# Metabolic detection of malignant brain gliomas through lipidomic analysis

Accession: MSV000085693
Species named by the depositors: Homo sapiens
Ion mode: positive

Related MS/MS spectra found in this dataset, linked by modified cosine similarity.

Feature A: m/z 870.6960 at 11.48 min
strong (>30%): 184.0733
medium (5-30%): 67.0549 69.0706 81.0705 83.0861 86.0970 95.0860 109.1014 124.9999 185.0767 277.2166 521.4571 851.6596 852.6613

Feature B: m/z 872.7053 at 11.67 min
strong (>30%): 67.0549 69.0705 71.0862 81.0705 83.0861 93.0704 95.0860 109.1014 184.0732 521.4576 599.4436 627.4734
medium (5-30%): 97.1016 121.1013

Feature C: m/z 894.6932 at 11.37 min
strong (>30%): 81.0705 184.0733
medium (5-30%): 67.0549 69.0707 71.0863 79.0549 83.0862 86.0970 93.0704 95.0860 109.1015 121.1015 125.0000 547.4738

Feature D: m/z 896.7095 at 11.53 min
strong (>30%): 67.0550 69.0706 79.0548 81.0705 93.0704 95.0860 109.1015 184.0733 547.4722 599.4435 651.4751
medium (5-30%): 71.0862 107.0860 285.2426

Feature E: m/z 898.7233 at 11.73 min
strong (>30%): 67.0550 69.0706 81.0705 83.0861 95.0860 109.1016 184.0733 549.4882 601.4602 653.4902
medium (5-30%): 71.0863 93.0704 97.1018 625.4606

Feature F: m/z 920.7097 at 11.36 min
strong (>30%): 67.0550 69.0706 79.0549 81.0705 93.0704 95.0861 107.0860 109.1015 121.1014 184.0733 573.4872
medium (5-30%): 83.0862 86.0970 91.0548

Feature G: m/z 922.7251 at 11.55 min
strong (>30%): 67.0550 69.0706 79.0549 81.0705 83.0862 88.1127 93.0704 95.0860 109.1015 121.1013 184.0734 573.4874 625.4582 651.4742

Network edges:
E = D +H2 (2.0138)
G = D +C2H2 (26.0156)
D = B +C2 (24.0042)
G = F +H2 (2.0154)
F = C +C2H2 (26.0165)
C = A +C2 (23.9972)

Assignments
D: Level 3: PC 44:3 | C52H98NO8P | [M+H]+.
E: Level 3: PC 44:2 | C52H100NO8P | [M+H]+.
G: Fragments: 95.0860 C7H11+, 81.0705 C6H9+, 67.0550 C5H7+. PC 46:4, C54H100NO8P, [M+H]+; phosphatidylcholine by its class-specific fragments.
B: [M+H]+ of PC 42:1, C50H98NO8P (rule-based lipid annotation). Only the total of carbons and double bonds is known.
F: PC 46:5, C54H98NO8P, [M+H]+; phosphatidylcholine by its class-specific fragments. Only the total of carbons and double bonds is known.
C: Lipid: PC 44:4 (C52H96NO8P, [M+H]+).
A: Lipid: PC 42:2 (C50H96NO8P, [M+H]+).
